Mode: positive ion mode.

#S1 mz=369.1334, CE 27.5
68.9980(4)[C3HO2+] 111.0444(4)[C6H7O2+] 123.0443(11)[C7H7O2+] 131.0493(6)[C9H7O+] 137.0598(35)[C8H9O2+] 139.0390(100)[C7H7O3+] 147.0441(4)[C9H7O2+] 149.0597(8)[C9H9O2+] 161.0599(25)[C10H9O2+] 163.0390(20)[C9H7O3+] 175.0751(6)[C11H11O2+] 179.0340(10)[C9H7O4+] 187.0752(8)[C12H11O2+] 189.0912(12)[C12H13O2+] 191.1066(8)[C12H15O2+] 201.0910(10)[C13H13O2+] 207.0644(5)[C11H11O4+] 215.1061(6)[C14H15O2+] 219.1013(11)[C13H15O3+] 225.0912(6)[C15H13O2+] 231.1019(5)[C14H15O3+] 243.1018(8)[C15H15O3+] 295.0611(7)[C17H11O5+] 309.0762(5)[C18H13O5+] 313.0710(11)[C17H13O6+] 325.1058(5) 351.1223(12)[C21H19O5+] 369.1328(14)[C21H21O6+ precursor].
-> Likely formula C21H20O6 ([M+H]+, ion C21H21O6+).

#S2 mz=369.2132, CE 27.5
68.0503(2)[C4H6N+] 69.0342(2)[C4H5O+] 70.0658(4)[C4H8N+] 81.0705(2)[C6H9+] 85.0290(2)[C4H5O2+] 98.0607(2)[C5H8NO+] 107.0494(2)[C7H7O+] 110.0967(2)[C7H12N+] 114.0559(2)[C5H8NO2+] 124.0761(5)[C7H10NO+] 145.0287(2)[C9H5O2+] 151.0864(2)[C8H11N2O+] 156.1023(2)[C8H14NO2+] 163.0393(5)[C9H7O3+] 163.1230(2)[C10H15N2+] 165.1027(2)[C9H13N2O+] 167.0341(2)[C8H7O4+] 177.0549(2)[C10H9O3+] 193.1336(2)[C11H17N2O+] 197.0927(3)[C9H13N2O3+] 209.1285(21)[C11H17N2O2+] 237.1233(18)[C12H17N2O3+] 255.1338(22)[C12H19N2O4+] 266.1496(2)[C13H20N3O3+] 272.1608(2)[C12H22N3O4+] 324.1921(8)[C16H26N3O4+] 351.1992(2) 369.2133(100)[C17H29N4O5+ precursor].
-> Likely formula C17H28N4O5 ([M+H]+, ion C17H29N4O5+).

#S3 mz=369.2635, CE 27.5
55.0551(13)[C4H7+] 67.0551(19)[C5H7+] 69.0342(6)[C4H5O+] 69.0707(10)[C5H9+] 71.0863(14)[C5H11+] 79.0549(17)[C6H7+] 81.0705(23)[C6H9+] 83.0499(7)[C5H7O+] 91.0548(15)[C7H7+] 93.0704(27)[C7H9+] 95.0498(11)[C6H7O+] 95.0861(15)[C7H11+] 97.0289(12)[C5H5O2+] 97.0652(7)[C6H9O+] 99.0810(6)[C6H11O+] 105.0704(10)[C8H9+] 107.0861(9)[C8H11+] 109.0654(10)[C7H9O+] 111.0444(18)[C6H7O2+] 119.0860(8)[C9H11+] 121.0652(14)[C8H9O+] 121.1014(16)[C9H13+] 131.0856(13)[C10H11+] 149.0962(14)[C10H13O+] 165.1274(7)[C11H17O+] 181.1223(100)[C11H17O2+] 333.2424(11)[C21H33O3+] 351.2513(7).
-> Ion formula C21H37O5+; adduct and structure open.

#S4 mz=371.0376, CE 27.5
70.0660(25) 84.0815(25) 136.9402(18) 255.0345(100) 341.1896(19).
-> No confident match or formula.

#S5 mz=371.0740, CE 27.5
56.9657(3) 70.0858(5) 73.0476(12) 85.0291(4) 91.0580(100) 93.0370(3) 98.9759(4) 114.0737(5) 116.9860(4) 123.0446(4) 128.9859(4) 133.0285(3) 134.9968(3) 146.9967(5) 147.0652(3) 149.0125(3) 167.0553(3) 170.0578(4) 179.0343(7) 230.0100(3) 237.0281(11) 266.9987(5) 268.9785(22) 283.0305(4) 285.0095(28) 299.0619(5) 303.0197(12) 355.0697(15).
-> Not annotated.

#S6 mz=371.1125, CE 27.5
55.0187(35)[C3H3O+] 67.0551(20)[C5H7+] 95.0858(18)[C7H11+] 111.0441(23)[C6H7O2+] 165.0699(22)[C13H9+] 167.0704(25)[C9H11O3+] 189.0546(18)[C11H9O3+] 221.0598(22)[C15H9O2+] 235.0753(25)[C16H11O2+] 237.0908(21)[C16H13O2+] 249.0545(18)[C16H9O3+] 251.0704(19)[C16H11O3+] 253.0866(24)[C16H13O3+] 263.0702(35)[C17H11O3+] 265.0844(20) 277.0854(22)[C18H13O3+] 279.0645(17)[C17H11O4+] 280.0734(24)[C17H12O4+•] 281.0803(26)[C17H13O4+] 293.0808(65)[C18H13O4+] 295.0957(23)[C18H15O4+] 308.0674(19)[C18H12O5+•] 309.0741(20) 313.1058(20) 322.0826(57) 323.0912(100)[C19H15O5+] 341.1013(86)[C19H17O6+] 353.1019(26)[C20H17O6+].
-> Likely formula C20H18O7 ([M+H]+, ion C20H19O7+).

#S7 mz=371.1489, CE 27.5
79.0550(15)[C6H7+] 107.0494(20)[C7H7O+] 129.0703(16)[C10H9+] 137.0598(100)[C8H9O2+] 142.0322(16) 156.0571(24)[C11H8O+•] 159.0821(23) 167.0705(50)[C9H11O3+] 187.0747(21)[C12H11O2+] 217.0859(71)[C13H13O3+] 233.0965(18)[C17H13O+] 235.0752(16)[C16H11O2+] 239.0707(19)[C15H11O3+] 241.0855(19)[C15H13O3+] 247.0971(26)[C14H15O4+] 249.0908(21)[C17H13O2+] 261.0911(31)[C18H13O2+] 277.0854(21)[C18H13O3+] 278.0931(18)[C18H14O3+•] 285.0758(45)[C16H13O5+] 293.1176(23)[C19H17O3+] 300.0993(44)[C17H16O5+•] 309.1124(24)[C19H17O4+] 313.1060(19) 321.1119(33)[C20H17O4+] 326.1143(19)[C19H18O5+•] 353.1382(60)[C21H21O5+] 371.1527(19)[C21H23O6+ precursor].
-> Ion formula C21H23O6+; adduct and structure open.

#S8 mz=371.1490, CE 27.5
79.0550(19)[C6H7+] 81.0704(14)[C6H9+] 107.0496(29)[C7H7O+] 123.0441(18)[C7H7O2+] 137.0598(100)[C8H9O2+] 156.0571(30)[C11H8O+•] 159.0804(18)[C11H11O+] 167.0704(78)[C9H11O3+] 175.0755(14)[C11H11O2+] 187.0756(22)[C12H11O2+] 217.0857(58)[C13H13O3+] 233.0971(17)[C17H13O+] 235.0762(17)[C16H11O2+] 239.0708(15)[C15H11O3+] 247.0968(27)[C14H15O4+] 249.0913(30)[C17H13O2+] 261.0905(30)[C18H13O2+] 277.0859(29)[C18H13O3+] 278.0930(15)[C18H14O3+•] 285.0761(42)[C16H13O5+] 293.1168(19)[C19H17O3+] 300.0995(38)[C17H16O5+•] 301.1058(21) 309.1121(20)[C19H17O4+] 321.1119(33)[C20H17O4+] 326.1151(15)[C19H18O5+•] 353.1386(49)[C21H21O5+] 371.1497(39)[C21H23O6+ precursor].
-> Ion formula C21H23O6+; adduct and structure open.

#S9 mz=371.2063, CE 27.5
61.0293(9)[C2H5O2+] 67.0550(10)[C5H7+] 69.0343(32)[C4H5O+] 69.0707(11)[C5H9+] 79.0550(10)[C6H7+] 81.0341(13)[C5H5O+] 81.0705(14)[C6H9+] 85.0290(79)[C4H5O2+] 93.0704(8)[C7H9+] 95.0497(19)[C6H7O+] 95.0860(10)[C7H11+] 97.0290(27)[C5H5O2+] 99.0447(8)[C5H7O2+] 105.0702(8)[C8H9+] 107.0859(9)[C8H11+] 109.0287(9)[C6H5O2+] 109.0652(8)[C7H9O+] 123.0446(8)[C7H7O2+] 123.0805(18)[C8H11O+] 127.0392(23)[C6H7O3+] 135.0806(31)[C9H11O+] 137.0601(10)[C8H9O2+] 145.0496(30)[C6H9O4+] 165.1275(46)[C11H17O+] 167.0701(12)[C9H11O3+] 191.1431(100)[C13H19O+] 209.1538(12)[C13H21O2+] 371.2065(29)[C19H31O7+ precursor].
-> Ion formula C19H31O7+; adduct and structure open.

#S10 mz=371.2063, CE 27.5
55.0187(14)[C3H3O+] 55.0551(33)[C4H7+] 57.0343(10)[C3H5O+] 61.0293(13)[C2H5O2+] 69.0343(46)[C4H5O+] 81.0341(17)[C5H5O+] 81.0705(12)[C6H9+] 83.0497(48)[C5H7O+] 83.0862(36)[C6H11+] 85.0290(62)[C4H5O2+] 93.0706(11)[C7H9+] 95.0496(25)[C6H7O+] 95.0861(12)[C7H11+] 97.0289(26)[C5H5O2+] 97.0653(11)[C6H9O+] 107.0858(18)[C8H11+] 109.0288(12)[C6H5O2+] 109.1015(18)[C8H13+] 121.1015(14)[C9H13+] 123.0806(11)[C8H11O+] 125.0963(13)[C8H13O+] 127.0392(14)[C6H7O3+] 139.1117(29)[C9H15O+] 151.1117(44)[C10H15O+] 167.1430(43)[C11H19O+] 181.1223(43)[C11H17O2+] 209.1535(100)[C13H21O2+] 371.2026(11)[C19H31O7+ precursor].
-> Ion formula C19H31O7+; adduct and structure open.

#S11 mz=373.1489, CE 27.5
57.0707(12)[C4H9+] 67.0550(16)[C5H7+] 85.0292(22)[C4H5O2+] 85.0654(22)[C5H9O+] 95.0495(11)[C6H7O+] 117.0338(11)[C8H5O+] 121.0286(12)[C7H5O2+] 137.0598(100)[C8H9O2+] 145.0283(19)[C9H5O2+] 147.0439(32)[C9H7O2+] 177.0547(32)[C10H9O3+] 189.0907(29)[C12H13O2+] 201.0552(13)[C12H9O3+] 205.0859(29)[C12H13O3+] 211.0954(23) 217.0860(41) 223.0961(40)[C12H15O4+] 235.0964(79)[C13H15O4+] 253.1074(45)[C13H17O5+] 259.0962(14)[C15H15O4+] 271.0966(23)[C16H15O4+] 277.1071(73)[C15H17O5+] 283.0970(13)[C17H15O4+] 289.1066(46)[C16H17O5+] 301.1063(29)[C17H17O5+] 319.1170(22)[C17H19O6+] 337.1279(15)[C17H21O7+] 373.1442(33).
-> Likely formula C17H24O9 ([M+H]+, ion C17H25O9+).

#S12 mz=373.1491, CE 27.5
57.0708(6)[C4H9+] 67.0550(9)[C5H7+] 69.0343(6)[C4H5O+] 85.0289(18)[C4H5O2+] 85.0656(13)[C5H9O+] 97.0289(8)[C5H5O2+] 109.0288(6)[C6H5O2+] 123.0443(8)[C7H7O2+] 137.0598(100)[C8H9O2+] 147.0440(16)[C9H7O2+] 177.0547(9)[C10H9O3+] 189.0912(14)[C12H13O2+] 201.0542(8)[C12H9O3+] 205.0860(20)[C12H13O3+] 211.0962(8)[C11H15O4+] 217.0858(21) 223.0965(28)[C12H15O4+] 229.0864(8)[C14H13O3+] 235.0964(55)[C13H15O4+] 253.1077(24)[C13H17O5+] 259.0968(9)[C15H15O4+] 271.0974(13)[C16H15O4+] 277.1069(40)[C15H17O5+] 283.0966(9)[C17H15O4+] 289.1064(27)[C16H17O5+] 301.1063(22)[C17H17O5+] 319.1176(11)[C17H19O6+] 337.1291(9)[C17H21O7+].
-> Likely formula C17H24O9 ([M+H]+, ion C17H25O9+).

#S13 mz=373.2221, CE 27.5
67.0552(18)[C5H7+] 69.0342(12)[C4H5O+] 69.0705(11)[C5H9+] 81.0706(13)[C6H9+] 85.0290(18)[C4H5O2+] 85.0653(10)[C5H9O+] 93.0704(13)[C7H9+] 95.0497(10)[C6H7O+] 95.0860(24)[C7H11+] 97.0286(9)[C5H5O2+] 99.0808(13)[C6H11O+] 107.0857(14)[C8H11+] 109.0654(10)[C7H9O+] 109.1015(45)[C8H13+] 119.0856(15)[C9H11+] 121.1013(10)[C9H13+] 123.0442(9)[C7H7O2+] 127.0394(9)[C6H7O3+] 133.1013(10)[C10H13+] 135.1168(39)[C10H15+] 167.1064(29)[C10H15O2+] 175.1487(17)[C13H19+] 193.1583(22)[C13H21O+] 211.1330(100)[C12H19O3+] 211.1676(23) 313.1110(10) 341.1062(10) 355.1172(11).
-> Likely formula C19H32O7 ([M+H]+, ion C19H33O7+).

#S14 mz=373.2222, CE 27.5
55.0552(18)[C4H7+] 67.0550(51)[C5H7+] 69.0343(27)[C4H5O+] 69.0707(22)[C5H9+] 79.0549(20)[C6H7+] 81.0705(31)[C6H9+] 85.0290(79)[C4H5O2+] 85.0654(62)[C5H9O+] 91.0544(17)[C7H7+] 93.0703(25)[C7H9+] 95.0861(63)[C7H11+] 97.0289(23)[C5H5O2+] 105.0703(25)[C8H9+] 107.0859(22)[C8H11+] 109.1015(65)[C8H13+] 115.0756(16)[C6H11O2+] 119.0859(22)[C9H11+] 123.0443(15)[C7H7O2+] 127.0391(17)[C6H7O3+] 133.1013(20)[C10H13+] 135.1171(23)[C10H15+] 137.0961(59)[C9H13O+] 145.0494(14)[C6H9O4+] 151.0389(18)[C8H7O3+] 175.1481(30)[C13H19+] 193.1587(100)[C13H21O+] 195.1745(19)[C13H23O+] 211.1699(25)[C13H23O2+].
-> Likely formula C19H32O7 ([M+H]+, ion C19H33O7+). Likely class: Fatty Acyls.

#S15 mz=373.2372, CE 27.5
55.0551(3)[C4H7+] 67.0551(11)[C5H7+] 79.0549(8)[C6H7+] 81.0706(7)[C6H9+] 83.0498(4)[C5H7O+] 85.0290(7)[C4H5O2+] 91.0547(8)[C7H7+] 93.0704(9)[C7H9+] 95.0497(2)[C6H7O+] 95.0861(6)[C7H11+] 105.0703(10)[C8H9+] 107.0859(9)[C8H11+] 109.0652(2)[C7H9O+] 109.1017(3)[C8H13+] 111.0444(26)[C6H7O2+] 117.0702(3)[C9H9+] 119.0858(7)[C9H11+] 121.1015(5)[C9H13+] 125.0600(2)[C7H9O2+] 131.0857(6)[C10H11+] 133.1012(5)[C10H13+] 143.0852(3)[C11H11+] 145.1012(7)[C11H13+] 147.1169(4)[C11H15+] 157.1009(4)[C12H13+] 159.1169(5)[C12H15+] 173.0960(3)[C12H13O+] 373.2373(100)[C23H33O4+ precursor].
-> Likely formula C23H32O4 ([M+H]+, ion C23H33O4+).

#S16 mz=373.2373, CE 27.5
67.0550(20)[C5H7+] 79.0548(21)[C6H7+] 81.0707(24)[C6H9+] 91.0546(28)[C7H7+] 93.0704(30)[C7H9+] 95.0860(18)[C7H11+] 105.0702(43)[C8H9+] 107.0857(28)[C8H11+] 117.0700(16)[C9H9+] 119.0857(35)[C9H11+] 129.0700(17)[C10H9+] 131.0855(26)[C10H11+] 133.1011(14)[C10H13+] 143.0856(20)[C11H11+] 145.1014(16)[C11H13+] 147.1169(23)[C11H15+] 155.0857(12)[C12H11+] 157.1015(15)[C12H13+] 159.1170(19)[C12H15+] 161.1327(20)[C12H17+] 175.0751(18)[C11H11O2+] 183.1170(18)[C14H15+] 227.1068(17)[C15H15O2+] 229.1221(21)[C15H17O2+] 291.2112(11)[C22H27+] 337.2162(100)[C23H29O2+] 355.2267(87)[C23H31O3+] 373.2378(20)[C23H33O4+ precursor].
-> Ion formula C23H33O4+; adduct and structure open. Likely class: Steroids and steroid derivatives.

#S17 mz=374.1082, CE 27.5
57.0344(3) 69.0342(1) 71.0137(4)[C3H3O2+] 73.0291(5)[C3H5O2+] 78.0345(5)[C5H4N+] 80.0502(3) 85.0291(11)[C4H5O2+] 95.0133(6)[C5H3O2+] 96.0451(4) 97.0289(1) 101.0238(1) 103.0393(1) 106.0291(20)[C6H4NO+] 113.0238(3) 124.0395(100)[C6H6NO2+] 125.0713(1) 131.0341(4) 141.0182(10)[C6H5O4+] 159.0291(2) 180.0656(14)[C9H10NO3+] 198.0762(73)[C9H12NO4+] 199.0796(1) 212.0916(1) 374.1083(3)[C15H20NO10+ precursor].
-> Likely formula C15H19NO10 ([M+H]+, ion C15H20NO10+). Likely class: Organooxygen compounds.
Chance of each structure for C15H19NO10 [M+H]+: 0.15 O=C(OCC(O)COC1OC(C(=O)O)C(O)C(O)C1O)c1cccnc1 (in silico) | 0.06 O=C(OCC(CO)OC1OC(C(=O)O)C(O)C(O)C1O)c1cccnc1 (in silico) | 0.79 not listed

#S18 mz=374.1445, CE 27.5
55.0186(2) 57.0342(2) 57.0581(2) 61.0292(5)[C2H5O2+] 69.0343(14)[C4H5O+] 73.0290(2) 81.0340(7)[C5H5O+] 85.0291(28)[C4H5O2+] 91.0578(2) 92.0500(3) 97.0290(11)[C5H5O2+] 99.0444(2) 105.0703(3) 109.0288(4)[C6H5O2+] 124.0391(2) 127.0393(10)[C6H7O3+] 145.0498(4) 149.0837(2) 150.0915(9)[C9H12NO+] 153.0419(4) 154.0499(2) 164.0342(4)[C8H6NO3+] 166.0502(2) 176.0704(5)[C10H10NO2+] 194.0812(100)[C10H12NO3+] 195.0844(2) 212.0918(70)[C10H14NO4+] 374.1462(3)[C16H24NO9+ precursor].
-> Likely formula C16H23NO9 ([M+H]+, ion C16H24NO9+).

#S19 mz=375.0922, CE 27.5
53.0393(1) 55.0186(1) 61.0292(1) 69.0343(3) 72.0813(1) 81.0342(3) 84.0813(2) 85.0291(5)[C4H5O2+] 86.0969(2) 87.0082(2) 97.0290(2) 99.0444(1) 109.0287(3) 127.0391(100)[C6H7O3+] 137.0600(1) 145.0497(1) 178.0583(1) 195.1017(1).
-> Likely formula C15H18O11 ([M+H]+, ion C15H19O11+).
Chance of each structure for C15H18O11 [M+H]+: 0.20 Cc1occc(=O)c1OC1OC(COC(=O)CC(=O)O)C(O)C(O)C1O (in silico) | 0.80 not listed

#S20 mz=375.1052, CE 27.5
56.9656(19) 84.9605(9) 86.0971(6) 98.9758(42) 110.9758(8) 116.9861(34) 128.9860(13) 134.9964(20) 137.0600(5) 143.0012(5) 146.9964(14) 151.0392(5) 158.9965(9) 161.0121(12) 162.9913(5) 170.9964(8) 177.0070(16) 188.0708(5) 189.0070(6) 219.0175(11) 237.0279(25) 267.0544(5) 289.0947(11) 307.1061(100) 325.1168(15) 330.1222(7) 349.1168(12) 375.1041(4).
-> Unknown.

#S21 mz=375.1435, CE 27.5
55.0187(9)[C3H3O+] 79.0549(9)[C6H7+] 91.0547(79)[C7H7+] 95.0497(9)[C6H7O+] 103.0548(7)[C8H7+] 105.0339(19)[C7H5O+] 107.0493(12)[C7H7O+] 109.0652(14)[C7H9O+] 111.0446(7)[C6H7O2+] 119.0494(100)[C8H7O+] 123.0806(7)[C8H11O+] 124.0522(8) 133.0649(8)[C9H9O+] 135.0446(9)[C8H7O2+] 137.0598(28)[C8H9O2+] 147.0439(27)[C9H7O2+] 151.0391(99)[C8H7O3+] 151.0753(59)[C9H11O2+] 153.0546(11)[C8H9O3+] 161.0599(16)[C10H9O2+] 165.0548(8)[C9H9O3+] 175.0752(7)[C11H11O2+] 178.0625(23)[C10H10O3+•] 179.0703(28)[C10H11O3+] 187.0755(8)[C12H11O2+] 195.0663(10) 196.0731(12)[C10H12O4+•] 205.0861(7)[C12H13O3+].
-> Likely formula C20H22O7 ([M+H]+, ion C20H23O7+).

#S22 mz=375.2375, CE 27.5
55.0551(21)[C4H7+] 61.0292(13)[C2H5O2+] 67.0550(11)[C5H7+] 69.0343(33)[C4H5O+] 69.0706(48)[C5H9+] 81.0342(15)[C5H5O+] 81.0705(27)[C6H9+] 85.0290(87)[C4H5O2+] 85.0654(20)[C5H9O+] 93.0705(14)[C7H9+] 95.0860(40)[C7H11+] 97.0289(27)[C5H5O2+] 97.1016(12)[C7H13+] 99.0808(25)[C6H11O+] 107.0860(30)[C8H11+] 109.1015(22)[C8H13+] 113.0963(11)[C7H13O+] 121.1014(36)[C9H13+] 123.1171(11)[C9H15+] 127.0391(17)[C6H7O3+] 135.1168(19)[C10H15+] 137.1325(22)[C10H17+] 139.1118(12)[C9H15O+] 145.0499(12)[C6H9O4+] 153.1278(13)[C10H17O+] 177.1639(100)[C13H21+] 195.1746(38)[C13H23O+] 213.1850(31)[C13H25O2+].
-> Ion formula C19H35O7+; adduct and structure open.

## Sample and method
Species named by the depositors: Indigofera bungeana
Mass spectrometer: Q Exactive
Study: Reference metabolome of Indigofera bungeana, several tissues, redundant spectra removed
